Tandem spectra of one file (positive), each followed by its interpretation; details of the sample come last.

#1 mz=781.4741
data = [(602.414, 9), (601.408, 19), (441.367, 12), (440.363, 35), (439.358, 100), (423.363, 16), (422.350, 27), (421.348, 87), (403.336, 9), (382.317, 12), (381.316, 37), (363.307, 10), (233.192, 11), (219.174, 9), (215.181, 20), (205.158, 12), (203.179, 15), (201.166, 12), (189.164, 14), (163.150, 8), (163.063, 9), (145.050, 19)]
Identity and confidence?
Composition C42H69O13+; not identified further. Class: Prenol lipids. It comes off at 4.7 min.
Peak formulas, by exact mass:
  145.050 = C6H9O4+
  189.164 = C14H21+
  203.179 = C15H23+
  205.158 = C14H21O+
  219.174 = C15H23O+
  381.316 = C27H41O+
  403.336 = C30H43+
  421.348 = C30H45O+
  423.363 = C30H47O+
  439.358 = C30H47O2+

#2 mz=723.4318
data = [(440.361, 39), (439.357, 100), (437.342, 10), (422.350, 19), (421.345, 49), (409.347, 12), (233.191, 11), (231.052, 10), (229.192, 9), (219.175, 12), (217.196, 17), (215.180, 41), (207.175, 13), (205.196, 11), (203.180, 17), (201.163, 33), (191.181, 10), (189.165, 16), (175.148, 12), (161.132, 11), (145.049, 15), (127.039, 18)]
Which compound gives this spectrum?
C39H63O12+; most likely C39H62O12 as [M+H]+. No structure assigned. Class: Prenol lipids. It comes off at 4.8 min.
Peak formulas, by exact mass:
  127.039 = C6H7O3+
  145.049 = C6H9O4+
  161.132 = C12H17+
  175.148 = C13H19+
  189.165 = C14H21+
  201.163 = C15H21+
  203.180 = C15H23+
  207.175 = C14H23O+
  215.180 = C16H23+
  217.196 = C16H25+
  219.175 = C15H23O+
  409.347 = C29H45O+
  437.342 = C30H45O2+
  439.357 = C30H47O2+

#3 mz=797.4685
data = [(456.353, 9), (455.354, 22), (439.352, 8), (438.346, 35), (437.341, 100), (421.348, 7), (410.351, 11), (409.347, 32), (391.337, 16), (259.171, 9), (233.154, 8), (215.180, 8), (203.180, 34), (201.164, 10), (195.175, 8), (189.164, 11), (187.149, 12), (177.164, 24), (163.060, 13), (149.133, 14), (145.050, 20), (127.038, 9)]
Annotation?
C42H69O14+; most likely C42H68O14 as [M+H]+. No structure assigned. Class: Prenol lipids. It comes off at 4.8 min.
Peak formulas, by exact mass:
  127.038 = C6H7O3+
  145.050 = C6H9O4+
  149.133 = C11H17+
  163.060 = C6H11O5+
  177.164 = C13H21+
  187.149 = C14H19+
  189.164 = C14H21+
  195.175 = C13H23O+
  201.164 = C15H21+
  203.180 = C15H23+
  215.180 = C16H23+
  233.154 = C15H21O2+
  391.337 = C29H43+
  409.347 = C29H45O+
  421.348 = C30H45O+
  437.341 = C30H45O2+

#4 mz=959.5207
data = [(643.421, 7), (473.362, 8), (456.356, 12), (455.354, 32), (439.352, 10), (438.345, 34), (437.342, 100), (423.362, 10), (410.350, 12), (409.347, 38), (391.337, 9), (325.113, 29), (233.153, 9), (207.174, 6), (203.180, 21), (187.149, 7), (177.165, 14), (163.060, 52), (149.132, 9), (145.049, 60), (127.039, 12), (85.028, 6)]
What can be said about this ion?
3-Glu(1-2)Glu-28-Glu Hederagenin (NMR), CC1(C)CCC2(C(=O)OC3OC(CO)C(O)C(O)C3O)CCC3(C)C(=CCC4C5(C)CCC(OC6OC(CO)C(O)C(O)C6OC6OC(CO)C(O)C(O)C6O)C(C)(CO)C5CCC43C)C2C1 or a close isomer (C48H78O19, [M+H]+). Class: Prenol lipids. It comes off at 4.8 min.
Peak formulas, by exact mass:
  85.028 = C4H5O2+
  127.039 = C6H7O3+
  145.049 = C6H9O4+
  149.132 = C11H17+
  163.060 = C6H11O5+
  187.149 = C14H19+
  203.180 = C15H23+
  207.174 = C14H23O+
  233.153 = C15H21O2+
  325.113 = C12H21O10+
  391.337 = C29H43+
  409.347 = C29H45O+
  423.362 = C30H47O+
  437.342 = C30H45O2+
  455.354 = C30H47O3+
  473.362 = C30H49O4+
  643.421 = C38H59O8+

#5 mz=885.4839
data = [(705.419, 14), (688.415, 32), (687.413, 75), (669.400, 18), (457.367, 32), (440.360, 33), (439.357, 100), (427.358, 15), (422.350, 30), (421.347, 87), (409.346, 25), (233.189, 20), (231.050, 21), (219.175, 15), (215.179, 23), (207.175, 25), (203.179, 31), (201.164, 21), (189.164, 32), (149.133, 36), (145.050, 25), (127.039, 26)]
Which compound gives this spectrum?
C45H73O17+; most likely C45H72O17 as [M+H]+. No structure assigned. It comes off at 4.9 min.
Peak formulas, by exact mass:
  127.039 = C6H7O3+
  145.050 = C6H9O4+
  149.133 = C11H17+
  189.164 = C14H21+
  201.164 = C15H21+
  203.179 = C15H23+
  207.175 = C14H23O+
  219.175 = C15H23O+
  231.050 = C9H11O7+
  233.189 = C16H25O+
  409.346 = C29H45O+
  421.347 = C30H45O+
  427.358 = C29H47O2+
  439.357 = C30H47O2+
  457.367 = C30H49O3+
  687.413 = C39H59O10+

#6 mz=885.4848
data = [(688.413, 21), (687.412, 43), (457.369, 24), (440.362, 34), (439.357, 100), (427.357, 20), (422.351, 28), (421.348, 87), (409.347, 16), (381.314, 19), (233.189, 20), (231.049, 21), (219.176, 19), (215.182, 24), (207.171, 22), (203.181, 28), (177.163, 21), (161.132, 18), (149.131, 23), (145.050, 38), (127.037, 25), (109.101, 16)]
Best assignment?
C45H73O17+; most likely C45H72O17 as [M+H]+. No structure assigned. It comes off at 4.9 min.
Peak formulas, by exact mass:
  109.101 = C8H13+
  145.050 = C6H9O4+
  161.132 = C12H17+
  177.163 = C13H21+
  233.189 = C16H25O+
  409.347 = C29H45O+
  421.348 = C30H45O+
  427.357 = C29H47O2+
  439.357 = C30H47O2+
  457.369 = C30H49O3+
  687.412 = C39H59O10+

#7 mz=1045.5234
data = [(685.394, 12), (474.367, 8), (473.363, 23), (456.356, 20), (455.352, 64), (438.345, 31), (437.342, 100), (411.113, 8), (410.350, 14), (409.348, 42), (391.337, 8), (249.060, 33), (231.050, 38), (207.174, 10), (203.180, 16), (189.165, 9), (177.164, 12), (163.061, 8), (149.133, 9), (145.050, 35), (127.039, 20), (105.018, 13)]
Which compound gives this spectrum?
C51H81O22+; most likely C51H80O22 as [M+H]+. No structure assigned. Class: Prenol lipids. It comes off at 5.0 min.
Peak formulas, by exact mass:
  105.018 = C3H5O4+
  127.039 = C6H7O3+
  145.050 = C6H9O4+
  149.133 = C11H17+
  163.061 = C6H11O5+
  177.164 = C13H21+
  189.165 = C14H21+
  203.180 = C15H23+
  207.174 = C14H23O+
  231.050 = C9H11O7+
  249.060 = C9H13O8+
  391.337 = C29H43+
  409.348 = C29H45O+
  411.113 = C15H23O13+
  437.342 = C30H45O2+
  455.352 = C30H47O3+
  473.363 = C30H49O4+
  685.394 = C39H57O10+

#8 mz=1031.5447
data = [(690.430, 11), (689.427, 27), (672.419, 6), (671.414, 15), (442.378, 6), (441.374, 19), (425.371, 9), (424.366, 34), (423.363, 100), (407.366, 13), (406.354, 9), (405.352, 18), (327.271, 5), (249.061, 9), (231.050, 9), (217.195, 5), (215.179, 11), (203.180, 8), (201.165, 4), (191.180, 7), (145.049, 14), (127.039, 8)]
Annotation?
C51H83O21+; most likely C51H82O21 as [M+H]+. No structure assigned. It comes off at 5.0 min.
Peak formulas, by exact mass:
  127.039 = C6H7O3+
  145.049 = C6H9O4+
  191.180 = C14H23+
  203.180 = C15H23+
  215.179 = C16H23+
  217.195 = C16H25+
  231.050 = C9H11O7+
  249.061 = C9H13O8+
  405.352 = C30H45+
  423.363 = C30H47O+
  441.374 = C30H49O2+
  671.414 = C39H59O9+
  689.427 = C39H61O10+

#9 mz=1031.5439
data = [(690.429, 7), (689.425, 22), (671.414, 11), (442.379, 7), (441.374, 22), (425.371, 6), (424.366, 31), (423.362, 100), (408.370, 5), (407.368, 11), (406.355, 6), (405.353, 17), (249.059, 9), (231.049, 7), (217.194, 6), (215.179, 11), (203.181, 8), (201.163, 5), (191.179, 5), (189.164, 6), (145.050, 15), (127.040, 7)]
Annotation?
C51H83O21+; most likely C51H82O21 as [M+H]+. No structure assigned. It comes off at 5.0 min.
Peak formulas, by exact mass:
  127.040 = C6H7O3+
  145.050 = C6H9O4+
  189.164 = C14H21+
  191.179 = C14H23+
  201.163 = C15H21+
  203.181 = C15H23+
  215.179 = C16H23+
  231.049 = C9H11O7+
  405.353 = C30H45+
  407.368 = C30H47+
  423.362 = C30H47O+
  441.374 = C30H49O2+
  671.414 = C39H59O9+
  689.425 = C39H61O10+

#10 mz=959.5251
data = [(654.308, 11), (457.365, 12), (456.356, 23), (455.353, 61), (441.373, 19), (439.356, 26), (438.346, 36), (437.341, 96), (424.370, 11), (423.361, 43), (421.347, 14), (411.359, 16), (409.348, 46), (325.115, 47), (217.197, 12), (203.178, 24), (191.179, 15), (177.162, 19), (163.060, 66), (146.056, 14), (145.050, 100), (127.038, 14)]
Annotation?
3-Glu(1-2)Glu-28-Glu Hederagenin (NMR), CC1(C)CCC2(C(=O)OC3OC(CO)C(O)C(O)C3O)CCC3(C)C(=CCC4C5(C)CCC(OC6OC(CO)C(O)C(O)C6OC6OC(CO)C(O)C(O)C6O)C(C)(CO)C5CCC43C)C2C1 or a close isomer (C48H78O19, [M+H]+). Class: Prenol lipids. It comes off at 5.0 min.
Peak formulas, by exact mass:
  145.050 = C6H9O4+
  163.060 = C6H11O5+
  191.179 = C14H23+
  421.347 = C30H45O+
  423.361 = C30H47O+
  424.370 = C30H48O+•
  437.341 = C30H45O2+
  441.373 = C30H49O2+
  455.353 = C30H47O3+
  654.308 = C29H50O16+•

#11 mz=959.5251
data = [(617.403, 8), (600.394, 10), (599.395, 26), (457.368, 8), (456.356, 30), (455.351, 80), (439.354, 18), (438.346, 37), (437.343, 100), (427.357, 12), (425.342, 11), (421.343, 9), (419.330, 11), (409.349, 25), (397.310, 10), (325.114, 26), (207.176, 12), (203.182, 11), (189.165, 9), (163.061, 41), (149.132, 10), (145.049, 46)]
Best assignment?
3-Glu(1-2)Glu-28-Glu Hederagenin (NMR), CC1(C)CCC2(C(=O)OC3OC(CO)C(O)C(O)C3O)CCC3(C)C(=CCC4C5(C)CCC(OC6OC(CO)C(O)C(O)C6OC6OC(CO)C(O)C(O)C6O)C(C)(CO)C5CCC43C)C2C1 or a close isomer (C48H78O19, [M+H]+). Class: Prenol lipids. It comes off at 5.1 min.
Peak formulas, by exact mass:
  145.049 = C6H9O4+
  149.132 = C11H17+
  163.061 = C6H11O5+
  189.165 = C14H21+
  207.176 = C14H23O+
  325.114 = C12H21O10+
  397.310 = C27H41O2+
  425.342 = C29H45O2+
  427.357 = C29H47O2+
  437.343 = C30H45O2+
  455.351 = C30H47O3+
  457.368 = C30H49O3+
  599.395 = C36H55O7+
  617.403 = C36H57O8+

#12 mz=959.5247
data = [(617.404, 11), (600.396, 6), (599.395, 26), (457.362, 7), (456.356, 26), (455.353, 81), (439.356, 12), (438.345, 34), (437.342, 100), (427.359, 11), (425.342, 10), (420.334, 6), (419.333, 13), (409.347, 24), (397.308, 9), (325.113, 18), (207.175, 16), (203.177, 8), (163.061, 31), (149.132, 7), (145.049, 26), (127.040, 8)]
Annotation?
3-Glu(1-2)Glu-28-Glu Hederagenin (NMR), CC1(C)CCC2(C(=O)OC3OC(CO)C(O)C(O)C3O)CCC3(C)C(=CCC4C5(C)CCC(OC6OC(CO)C(O)C(O)C6OC6OC(CO)C(O)C(O)C6O)C(C)(CO)C5CCC43C)C2C1 or a close isomer (C48H78O19, [M+H]+). Class: Prenol lipids. It comes off at 5.1 min.
Peak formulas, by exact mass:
  127.040 = C6H7O3+
  145.049 = C6H9O4+
  149.132 = C11H17+
  163.061 = C6H11O5+
  207.175 = C14H23O+
  325.113 = C12H21O10+
  409.347 = C29H45O+
  425.342 = C29H45O2+
  427.359 = C29H47O2+
  437.342 = C30H45O2+
  439.356 = C30H47O2+
  455.353 = C30H47O3+
  599.395 = C36H55O7+
  617.404 = C36H57O8+

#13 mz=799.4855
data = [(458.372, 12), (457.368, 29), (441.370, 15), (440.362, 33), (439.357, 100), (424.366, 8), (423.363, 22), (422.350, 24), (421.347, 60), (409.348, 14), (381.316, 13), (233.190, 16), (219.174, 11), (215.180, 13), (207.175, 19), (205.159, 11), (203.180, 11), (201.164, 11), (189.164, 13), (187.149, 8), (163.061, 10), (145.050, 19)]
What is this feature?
C42H71O14+; most likely C42H70O14 as [M+H]+. No structure assigned. It comes off at 5.4 min.
Peak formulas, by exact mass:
  145.050 = C6H9O4+
  163.061 = C6H11O5+
  189.164 = C14H21+
  201.164 = C15H21+
  203.180 = C15H23+
  205.159 = C14H21O+
  207.175 = C14H23O+
  215.180 = C16H23+
  219.174 = C15H23O+
  233.190 = C16H25O+
  381.316 = C27H41O+
  409.348 = C29H45O+
  421.347 = C30H45O+
  423.363 = C30H47O+
  439.357 = C30H47O2+
  457.368 = C30H49O3+

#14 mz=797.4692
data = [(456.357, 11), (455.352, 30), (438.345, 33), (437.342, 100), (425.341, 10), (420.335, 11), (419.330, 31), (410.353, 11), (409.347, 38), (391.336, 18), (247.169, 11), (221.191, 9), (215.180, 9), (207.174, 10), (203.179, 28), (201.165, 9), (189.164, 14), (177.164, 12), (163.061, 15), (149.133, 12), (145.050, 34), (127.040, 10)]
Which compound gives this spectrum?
C42H69O14+; most likely C42H68O14 as [M+H]+. No structure assigned. Class: Prenol lipids. It comes off at 5.5 min.
Peak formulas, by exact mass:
  127.040 = C6H7O3+
  145.050 = C6H9O4+
  149.133 = C11H17+
  177.164 = C13H21+
  189.164 = C14H21+
  201.165 = C15H21+
  203.179 = C15H23+
  207.174 = C14H23O+
  215.180 = C16H23+
  221.191 = C15H25O+
  247.169 = C16H23O2+
  391.336 = C29H43+
  409.347 = C29H45O+
  419.330 = C30H43O+
  425.341 = C29H45O2+
  437.342 = C30H45O2+
  455.352 = C30H47O3+

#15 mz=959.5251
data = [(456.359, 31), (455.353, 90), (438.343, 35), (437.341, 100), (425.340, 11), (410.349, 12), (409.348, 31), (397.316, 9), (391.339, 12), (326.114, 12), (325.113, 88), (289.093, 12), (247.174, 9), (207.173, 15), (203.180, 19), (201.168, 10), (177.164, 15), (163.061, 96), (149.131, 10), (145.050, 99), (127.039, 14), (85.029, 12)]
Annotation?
3-Glu(1-2)Glu-28-Glu Hederagenin (NMR), CC1(C)CCC2(C(=O)OC3OC(CO)C(O)C(O)C3O)CCC3(C)C(=CCC4C5(C)CCC(OC6OC(CO)C(O)C(O)C6OC6OC(CO)C(O)C(O)C6O)C(C)(CO)C5CCC43C)C2C1 or a close isomer (C48H78O19, [M+H]+). Class: Prenol lipids. It comes off at 5.7 min.
Peak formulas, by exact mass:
  85.029 = C4H5O2+
  127.039 = C6H7O3+
  145.050 = C6H9O4+
  163.061 = C6H11O5+
  177.164 = C13H21+
  203.180 = C15H23+
  289.093 = C12H17O8+
  325.113 = C12H21O10+
  409.348 = C29H45O+
  437.341 = C30H45O2+
  455.353 = C30H47O3+

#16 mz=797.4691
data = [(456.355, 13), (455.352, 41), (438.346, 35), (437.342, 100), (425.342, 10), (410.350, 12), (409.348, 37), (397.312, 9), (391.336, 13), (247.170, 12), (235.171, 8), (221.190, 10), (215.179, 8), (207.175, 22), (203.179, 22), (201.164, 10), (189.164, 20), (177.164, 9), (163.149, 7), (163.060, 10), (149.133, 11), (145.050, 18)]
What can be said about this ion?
C42H69O14+; most likely C42H68O14 as [M+H]+. No structure assigned. Class: Prenol lipids. It comes off at 5.8 min.
Peak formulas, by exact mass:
  145.050 = C6H9O4+
  149.133 = C11H17+
  163.060 = C6H11O5+
  163.149 = C12H19+
  177.164 = C13H21+
  189.164 = C14H21+
  201.164 = C15H21+
  203.179 = C15H23+
  207.175 = C14H23O+
  215.179 = C16H23+
  221.190 = C15H25O+
  247.170 = C16H23O2+
  391.336 = C29H43+
  397.312 = C27H41O2+
  409.348 = C29H45O+
  425.342 = C29H45O2+
  437.342 = C30H45O2+
  455.352 = C30H47O3+

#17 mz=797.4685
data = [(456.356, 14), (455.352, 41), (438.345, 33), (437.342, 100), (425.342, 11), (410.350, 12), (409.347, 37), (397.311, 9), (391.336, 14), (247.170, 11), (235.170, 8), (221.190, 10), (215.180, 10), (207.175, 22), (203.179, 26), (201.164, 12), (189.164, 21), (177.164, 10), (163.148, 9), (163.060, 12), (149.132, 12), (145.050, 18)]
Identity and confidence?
C42H69O14+; most likely C42H68O14 as [M+H]+. No structure assigned. Class: Prenol lipids. It comes off at 5.8 min.
Peak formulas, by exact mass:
  145.050 = C6H9O4+
  149.132 = C11H17+
  163.060 = C6H11O5+
  163.148 = C12H19+
  177.164 = C13H21+
  189.164 = C14H21+
  201.164 = C15H21+
  203.179 = C15H23+
  207.175 = C14H23O+
  215.180 = C16H23+
  221.190 = C15H25O+
  235.170 = C15H23O2+
  247.170 = C16H23O2+
  391.336 = C29H43+
  397.311 = C27H41O2+
  409.347 = C29H45O+
  425.342 = C29H45O2+
  437.342 = C30H45O2+
  455.352 = C30H47O3+

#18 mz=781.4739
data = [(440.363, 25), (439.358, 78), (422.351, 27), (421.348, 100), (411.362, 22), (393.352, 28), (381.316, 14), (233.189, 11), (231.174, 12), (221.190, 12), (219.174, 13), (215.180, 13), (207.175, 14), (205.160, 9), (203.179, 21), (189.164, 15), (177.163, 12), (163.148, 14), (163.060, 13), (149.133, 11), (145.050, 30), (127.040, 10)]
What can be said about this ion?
Level 3: related to the [M+H]+ ion of (3beta,5xi,9xi)-3-{[2-O-(beta-D-Glucopyranosyl)-beta-D-glucopyranosyl]oxy}-23-hydroxyolean-12-en-28-oic acid, CC1(C)CCC2(C(=O)O)CCC3(C)C(=CCC4C5(C)CCC(OC6OC(CO)C(O)C(O)C6OC6OC(CO)C(O)C(O)C6O)C(C)(CO)C5CCC43C)C2C1, with -O (-15.9949 Da). 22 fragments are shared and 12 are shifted. So [M+H]+ of C42H68O13. Probably one oxygen fewer (a deoxy form); the site is not known. The formula is firmer than the structure. It comes off at 6.6 min.
Peak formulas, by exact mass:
  127.040 = C6H7O3+
  145.050 = C6H9O4+
  149.133 = C11H17+
  163.060 = C6H11O5+
  163.148 = C12H19+
  177.163 = C13H21+
  189.164 = C14H21+
  203.179 = C15H23+
  207.175 = C14H23O+
  215.180 = C16H23+
  219.174 = C15H23O+
  221.190 = C15H25O+
  231.174 = C16H23O+
  233.189 = C16H25O+
  381.316 = C27H41O+
  393.352 = C29H45+
  421.348 = C30H45O+
  439.358 = C30H47O2+

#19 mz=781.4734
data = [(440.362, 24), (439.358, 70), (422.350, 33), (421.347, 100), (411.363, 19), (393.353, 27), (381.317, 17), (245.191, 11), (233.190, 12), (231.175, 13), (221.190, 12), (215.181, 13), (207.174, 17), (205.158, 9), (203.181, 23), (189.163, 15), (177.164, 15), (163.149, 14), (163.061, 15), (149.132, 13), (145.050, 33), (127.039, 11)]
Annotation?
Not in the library, but it fragments like (3beta,5xi,9xi)-3-{[2-O-(beta-D-Glucopyranosyl)-beta-D-glucopyranosyl]oxy}-23-hydroxyolean-12-en-28-oic acid (CC1(C)CCC2(C(=O)O)CCC3(C)C(=CCC4C5(C)CCC(OC6OC(CO)C(O)C(O)C6OC6OC(CO)C(O)C(O)C6O)C(C)(CO)C5CCC43C)C2C1) offset by -15.9949 = -O. 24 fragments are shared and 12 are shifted. Formula C42H68O13, [M+H]+. Suggests one oxygen fewer (a deoxy form). The scaffold is a hypothesis. It comes off at 6.6 min.
Peak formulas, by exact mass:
  127.039 = C6H7O3+
  145.050 = C6H9O4+
  149.132 = C11H17+
  163.061 = C6H11O5+
  163.149 = C12H19+
  177.164 = C13H21+
  189.163 = C14H21+
  207.174 = C14H23O+
  221.190 = C15H25O+
  231.175 = C16H23O+
  233.190 = C16H25O+
  245.191 = C17H25O+
  381.317 = C27H41O+
  393.353 = C29H45+
  421.347 = C30H45O+
  439.358 = C30H47O2+

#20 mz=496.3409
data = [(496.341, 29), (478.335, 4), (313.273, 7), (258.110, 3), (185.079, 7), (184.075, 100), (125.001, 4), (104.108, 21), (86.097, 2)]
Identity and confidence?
Level 3: LPC 16:0 | C24H50NO7P | [M+H]+. It comes off at 7.0 min.
Peak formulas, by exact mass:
  104.108 = C5H14NO+
  313.273 = C19H37O3+
  496.341 = C24H51NO7P+ (precursor)

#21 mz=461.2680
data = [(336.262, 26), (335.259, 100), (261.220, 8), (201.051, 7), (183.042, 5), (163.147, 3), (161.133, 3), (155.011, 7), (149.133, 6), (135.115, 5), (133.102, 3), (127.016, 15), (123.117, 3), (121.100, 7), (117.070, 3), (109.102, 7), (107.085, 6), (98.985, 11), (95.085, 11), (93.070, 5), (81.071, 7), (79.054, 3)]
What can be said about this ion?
C23H42O7P+; most likely C23H41O7P as [M+H]+. No structure assigned. Class: Glycerophospholipids. It comes off at 7.1 min.
Peak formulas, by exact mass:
  81.071 = C6H9+
  93.070 = C7H9+
  95.085 = C7H11+
  98.985 = H4O4P+
  107.085 = C8H11+
  109.102 = C8H13+
  121.100 = C9H13+
  127.016 = C2H8O4P+
  149.133 = C11H17+
  155.011 = C3H8O5P+
  183.042 = C5H12O5P+
  335.259 = C21H35O3+
Ranked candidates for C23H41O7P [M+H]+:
  CCC=CCC=CCC=CCCCCCCCC(=O)OCC(O)COP(=O)(O)OCC (0.44)
  CCC=CCC=CCC=CCCCCCCCC(=O)OC(CO)COP(=O)(O)OCC (in silico) (0.04)
  none of these (0.52)

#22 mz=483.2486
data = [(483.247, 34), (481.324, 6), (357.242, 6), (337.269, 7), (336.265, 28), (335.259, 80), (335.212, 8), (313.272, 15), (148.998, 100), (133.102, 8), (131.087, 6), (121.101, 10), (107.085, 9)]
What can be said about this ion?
C23H41NaO7P+; most likely C23H41O7P as [M+Na]+. No structure assigned. Class: Glycerophospholipids. It comes off at 7.1 min.
Peak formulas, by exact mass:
  121.101 = C9H13+
  148.998 = C2H7NaO4P+
  335.259 = C21H35O3+
  336.265 = C21H36O3+•
  483.247 = C23H41NaO7P+ (precursor)
Ranked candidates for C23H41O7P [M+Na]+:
  CCC=CCC=CCC=CCCCCCCCC(=O)OCC(O)COP(=O)(O)OCC (0.43)
  CCC=CCC=CCC=CCCCCCCCC(=O)OC(CO)COP(=O)(O)OCC (in silico) (0.03)
  none of these (0.54)

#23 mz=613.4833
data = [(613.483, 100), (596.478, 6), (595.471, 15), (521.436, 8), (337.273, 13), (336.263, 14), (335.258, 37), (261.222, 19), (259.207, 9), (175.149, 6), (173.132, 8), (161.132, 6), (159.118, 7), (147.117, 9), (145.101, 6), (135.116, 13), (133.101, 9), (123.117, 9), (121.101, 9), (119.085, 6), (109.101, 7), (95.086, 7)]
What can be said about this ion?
C39H65O5+; most likely C39H64O5 as [M+H]+. No structure assigned. Class: Glycerolipids. It comes off at 9.6 min.
Peak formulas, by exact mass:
  95.086 = C7H11+
  109.101 = C8H13+
  121.101 = C9H13+
  123.117 = C9H15+
  133.101 = C10H13+
  145.101 = C11H13+
  147.117 = C11H15+
  159.118 = C12H15+
  161.132 = C12H17+
  173.132 = C13H17+
  175.149 = C13H19+
  261.222 = C18H29O+
  335.258 = C21H35O3+
  337.273 = C21H37O3+
  521.436 = C36H57O2+ (loss of C3H8O3)
  595.471 = C39H63O4+ (loss of H2O)
  613.483 = C39H65O5+ (precursor)

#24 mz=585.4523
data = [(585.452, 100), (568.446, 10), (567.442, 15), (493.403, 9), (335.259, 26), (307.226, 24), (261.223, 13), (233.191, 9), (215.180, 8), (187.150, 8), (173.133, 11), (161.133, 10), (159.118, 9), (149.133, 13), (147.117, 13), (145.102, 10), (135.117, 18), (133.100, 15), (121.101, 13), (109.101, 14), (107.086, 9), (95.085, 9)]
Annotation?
Tentative composition C37H61O5+. It comes off at 9.8 min.
Peak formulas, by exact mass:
  95.085 = C7H11+
  107.086 = C8H11+
  109.101 = C8H13+
  121.101 = C9H13+
  133.100 = C10H13+
  135.117 = C10H15+
  145.102 = C11H13+
  147.117 = C11H15+
  149.133 = C11H17+
  159.118 = C12H15+
  161.133 = C12H17+
  173.133 = C13H17+
  215.180 = C16H23+
  233.191 = C16H25O+
  307.226 = C19H31O3+
  335.259 = C21H35O3+
  493.403 = C34H53O2+ (loss of C3H8O3)
  567.442 = C37H59O4+ (loss of H2O)
  585.452 = C37H61O5+ (precursor)

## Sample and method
Source given for the study: food metagenome
Instrument: maXis
Sample: food category: food_source_plant; extract: ethanol-water (19:1); setting: solid material, frozen; method: C18 reverse phase UHPLC, ESI positive, Bruker maXis impact HD; material: Watercress_raw
Title: GFOP - Food - Beverage - Data set 1
Accession: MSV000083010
